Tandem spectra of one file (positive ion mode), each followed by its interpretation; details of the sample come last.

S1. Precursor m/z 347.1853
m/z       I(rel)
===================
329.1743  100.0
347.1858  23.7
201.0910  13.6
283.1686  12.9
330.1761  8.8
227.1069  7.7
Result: C20H27O5+; most likely C20H26O5 as [M+H]+. No structure assigned. Class: Prenol lipids. (p = 0.97). RT 4.8 min.
Annotated peaks: m/z 347.1858 C20H27O5+ (precursor); m/z 329.1743 C20H25O4+; m/z 227.1069 C15H15O2+; m/z 201.0910 C13H13O2+

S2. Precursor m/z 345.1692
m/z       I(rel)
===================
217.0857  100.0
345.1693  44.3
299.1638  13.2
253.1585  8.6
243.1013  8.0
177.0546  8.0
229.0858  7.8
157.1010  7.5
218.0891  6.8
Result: Composition C20H25O5+; not identified further. Class: Prenol lipids. (p = 1.00). RT 4.6 min.
Annotated peaks: m/z 345.1693 C20H25O5+ (precursor); m/z 299.1638 C19H23O3+; m/z 253.1585 C18H21O+; m/z 243.1013 C15H15O3+; m/z 229.0858 C14H13O3+; m/z 217.0857 C13H13O3+; m/z 177.0546 C10H9O3+; m/z 157.1010 C12H13+

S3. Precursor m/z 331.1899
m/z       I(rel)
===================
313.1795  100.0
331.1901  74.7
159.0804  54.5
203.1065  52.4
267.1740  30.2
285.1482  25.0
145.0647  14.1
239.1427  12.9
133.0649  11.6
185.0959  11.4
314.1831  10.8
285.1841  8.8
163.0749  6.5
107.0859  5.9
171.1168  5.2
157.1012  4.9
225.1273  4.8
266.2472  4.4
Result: Composition C20H27O4+; not identified further. Class: Prenol lipids. (p = 1.00). RT 4.6 min.
Annotated peaks: m/z 331.1901 C20H27O4+ (precursor); m/z 313.1795 C20H25O3+; m/z 285.1482 C18H21O3+; m/z 267.1740 C19H23O+; m/z 239.1427 C17H19O+; m/z 225.1273 C16H17O+; m/z 203.1065 C13H15O2+; m/z 185.0959 C13H13O+; m/z 171.1168 C13H15+; m/z 163.0749 C10H11O2+; m/z 159.0804 C11H11O+; m/z 157.1012 C12H13+; m/z 145.0647 C10H9O+; m/z 133.0649 C9H9O+; m/z 107.0859 C8H11+

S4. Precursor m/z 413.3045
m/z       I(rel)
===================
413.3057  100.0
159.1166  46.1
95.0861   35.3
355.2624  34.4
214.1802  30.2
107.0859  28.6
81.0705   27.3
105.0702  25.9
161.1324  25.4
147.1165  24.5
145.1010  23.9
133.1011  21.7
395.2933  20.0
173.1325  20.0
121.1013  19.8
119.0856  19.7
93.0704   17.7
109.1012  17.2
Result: Composition C27H41O3+; not identified further. Class: Steroids and steroid derivatives. (p = 1.00). RT 4.7 min.
Annotated peaks: m/z 413.3057 C27H41O3+ (precursor); m/z 173.1325 C13H17+; m/z 161.1324 C12H17+; m/z 159.1166 C12H15+; m/z 147.1165 C11H15+; m/z 145.1010 C11H13+; m/z 133.1011 C10H13+; m/z 121.1013 C9H13+; m/z 119.0856 C9H11+; m/z 109.1012 C8H13+; m/z 107.0859 C8H11+; m/z 105.0702 C8H9+; m/z 95.0861 C7H11+; m/z 93.0704 C7H9+; m/z 81.0705 C6H9+
Ranked candidates for C27H44O5 [M+H-2H2O]+: CC(=CCCC(C)C1CCC2C3C(O)CC4CC(O)CCC4(C)C3CC(O)C12C)C(=O)O (12%); other (88%)

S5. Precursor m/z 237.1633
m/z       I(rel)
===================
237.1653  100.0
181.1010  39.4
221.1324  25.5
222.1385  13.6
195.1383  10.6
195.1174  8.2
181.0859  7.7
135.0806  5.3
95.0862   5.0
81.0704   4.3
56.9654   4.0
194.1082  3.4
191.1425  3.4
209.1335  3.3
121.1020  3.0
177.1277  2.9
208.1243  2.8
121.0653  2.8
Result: Composition C18H21+; not identified further. (p = 0.93). RT 4.6 min.
Annotated peaks: m/z 237.1653 C18H21+ (precursor); m/z 221.1324 C17H17+; m/z 209.1335 C16H17+; m/z 195.1174 C15H15+; m/z 181.1010 C14H13+; m/z 121.1020 C9H13+; m/z 95.0862 C7H11+; m/z 81.0704 C6H9+

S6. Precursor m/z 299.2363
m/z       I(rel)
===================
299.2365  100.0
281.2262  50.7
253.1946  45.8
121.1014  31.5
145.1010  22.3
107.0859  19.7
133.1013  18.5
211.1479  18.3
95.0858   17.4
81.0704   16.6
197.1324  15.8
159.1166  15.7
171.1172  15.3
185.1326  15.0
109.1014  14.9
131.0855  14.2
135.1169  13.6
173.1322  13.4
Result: Composition C21H31O+; not identified further. Class: Steroids and steroid derivatives. (p = 1.00). RT 4.7 min.
Annotated peaks: m/z 299.2365 C21H31O+ (precursor); m/z 281.2262 C21H29+; m/z 253.1946 C19H25+; m/z 211.1479 C16H19+; m/z 197.1324 C15H17+; m/z 185.1326 C14H17+; m/z 173.1322 C13H17+; m/z 171.1172 C13H15+; m/z 159.1166 C12H15+; m/z 145.1010 C11H13+; m/z 135.1169 C10H15+; m/z 133.1013 C10H13+; m/z 131.0855 C10H11+; m/z 121.1014 C9H13+; m/z 109.1014 C8H13+; m/z 107.0859 C8H11+; m/z 95.0858 C7H11+; m/z 81.0704 C6H9+

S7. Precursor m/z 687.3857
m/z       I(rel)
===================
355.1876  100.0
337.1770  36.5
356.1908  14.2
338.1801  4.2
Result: Composition C40H56NaO8+; not identified further. (p = 0.96). RT 4.6 min.
Annotated peaks: m/z 355.1876 C20H28NaO4+; m/z 337.1770 C20H26NaO3+

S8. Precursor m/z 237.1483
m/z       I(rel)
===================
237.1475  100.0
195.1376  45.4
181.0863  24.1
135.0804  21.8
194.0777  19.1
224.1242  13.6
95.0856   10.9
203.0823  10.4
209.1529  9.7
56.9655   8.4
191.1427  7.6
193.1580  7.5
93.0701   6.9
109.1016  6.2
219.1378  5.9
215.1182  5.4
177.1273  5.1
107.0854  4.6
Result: Composition C14H21O3+; not identified further. (p = 0.99). RT 4.7 min.
Annotated peaks: m/z 237.1475 C14H21O3+ (precursor); m/z 219.1378 C14H19O2+; m/z 195.1376 C12H19O2+; m/z 191.1427 C13H19O+; m/z 181.0863 C10H13O3+; m/z 177.1273 C12H17O+; m/z 135.0804 C9H11O+; m/z 109.1016 C8H13+; m/z 107.0854 C8H11+; m/z 95.0856 C7H11+; m/z 93.0701 C7H9+

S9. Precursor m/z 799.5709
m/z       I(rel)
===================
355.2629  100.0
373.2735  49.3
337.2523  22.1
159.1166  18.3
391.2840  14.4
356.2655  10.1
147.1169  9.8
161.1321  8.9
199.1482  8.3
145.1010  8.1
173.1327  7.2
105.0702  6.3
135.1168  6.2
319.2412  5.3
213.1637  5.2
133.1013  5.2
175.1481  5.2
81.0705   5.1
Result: Composition C48H79O9+; not identified further. This ion alone may not settle the call. (p = 0.95). RT 4.7 min.
Annotated peaks: m/z 391.2840 C24H39O4+; m/z 373.2735 C24H37O3+; m/z 355.2629 C24H35O2+; m/z 337.2523 C24H33O+; m/z 213.1637 C16H21+; m/z 199.1482 C15H19+; m/z 175.1481 C13H19+; m/z 173.1327 C13H17+; m/z 161.1321 C12H17+; m/z 159.1166 C12H15+; m/z 147.1169 C11H15+; m/z 145.1010 C11H13+; m/z 135.1168 C10H15+; m/z 133.1013 C10H13+; m/z 105.0702 C8H9+; m/z 81.0705 C6H9+

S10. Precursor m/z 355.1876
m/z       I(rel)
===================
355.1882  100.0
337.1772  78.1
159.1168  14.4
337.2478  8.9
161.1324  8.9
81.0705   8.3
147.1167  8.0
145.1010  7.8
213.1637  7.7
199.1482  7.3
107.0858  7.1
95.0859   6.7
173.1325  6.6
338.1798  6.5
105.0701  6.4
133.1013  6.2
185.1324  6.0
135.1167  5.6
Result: C20H28NaO4+; most likely C20H28O4 as [M+Na]+. No structure assigned. (p = 0.95). RT 4.6 min.
Annotated peaks: m/z 355.1882 C20H28NaO4+ (precursor); m/z 337.1772 C20H26NaO3+; m/z 213.1637 C16H21+; m/z 199.1482 C15H19+; m/z 185.1324 C14H17+; m/z 173.1325 C13H17+; m/z 161.1324 C12H17+; m/z 159.1168 C12H15+; m/z 147.1167 C11H15+; m/z 145.1010 C11H13+; m/z 135.1167 C10H15+; m/z 133.1013 C10H13+; m/z 107.0858 C8H11+; m/z 105.0701 C8H9+; m/z 95.0859 C7H11+; m/z 81.0705 C6H9+

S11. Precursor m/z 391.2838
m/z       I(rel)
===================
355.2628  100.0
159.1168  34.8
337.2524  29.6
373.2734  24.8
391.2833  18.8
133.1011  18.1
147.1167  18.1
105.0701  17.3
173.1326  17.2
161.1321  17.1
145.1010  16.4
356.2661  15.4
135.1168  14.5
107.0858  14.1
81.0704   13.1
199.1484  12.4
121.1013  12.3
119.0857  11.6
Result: C24H39O4+; most likely C24H38O4 as [M+H]+. No structure assigned. Class: Steroids and steroid derivatives. (p = 0.81). RT 4.7 min.
Annotated peaks: m/z 391.2833 C24H39O4+ (precursor); m/z 373.2734 C24H37O3+; m/z 355.2628 C24H35O2+; m/z 337.2524 C24H33O+; m/z 199.1484 C15H19+; m/z 173.1326 C13H17+; m/z 161.1321 C12H17+; m/z 159.1168 C12H15+; m/z 147.1167 C11H15+; m/z 145.1010 C11H13+; m/z 135.1168 C10H15+; m/z 133.1011 C10H13+; m/z 121.1013 C9H13+; m/z 119.0857 C9H11+; m/z 107.0858 C8H11+; m/z 105.0701 C8H9+; m/z 81.0704 C6H9+
Ranked candidates for C24H38O4 [M+H]+: CC(CCC(=O)O)C1CCC2C3CC(=O)C4CC(O)CCC4(C)C3CCC12C (9%); 3beta,7beta-Dihydroxychol-5-en-24-oic Acid, CC(CCC(=O)O)C1CCC2C3C(O)C=C4CC(O)CCC4(C)C3CCC12C (5%); other (86%)

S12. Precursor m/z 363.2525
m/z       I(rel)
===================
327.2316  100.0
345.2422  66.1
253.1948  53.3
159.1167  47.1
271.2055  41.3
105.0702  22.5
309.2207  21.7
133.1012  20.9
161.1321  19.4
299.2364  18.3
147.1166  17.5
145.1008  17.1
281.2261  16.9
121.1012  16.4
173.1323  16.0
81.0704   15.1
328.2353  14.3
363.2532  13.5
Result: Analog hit: Digitoxigenin | CC12CCC(O)CC1CCC1C2CCC2(C)C(C3=CC(=O)OC3)CCC12O | [M+H]+ | delta -12.0000 | -C. Ion C22H35O4+, neutral C22H34O4. The link is tentative. RT 4.7 min.
Annotated peaks: m/z 363.2532 C22H35O4+ (precursor); m/z 345.2422 C22H33O3+; m/z 327.2316 C22H31O2+; m/z 309.2207 C22H29O+; m/z 281.2261 C21H29+; m/z 173.1323 C13H17+; m/z 161.1321 C12H17+; m/z 159.1167 C12H15+; m/z 147.1166 C11H15+; m/z 145.1008 C11H13+; m/z 133.1012 C10H13+; m/z 121.1012 C9H13+; m/z 105.0702 C8H9+; m/z 81.0704 C6H9+

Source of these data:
Species: Rattus norvegicus
Instrument: Q Exactive
Time: time point 2
Strain: Sprague Dawley
Latitude and longitude as deposited: 42.06 N, 87.67 W
Extract: methanol-water methanol-water (1:1)
Method: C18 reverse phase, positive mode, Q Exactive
Material: feces
Treatment: control diet
Data set: ONR Primary - Stool and Plasma
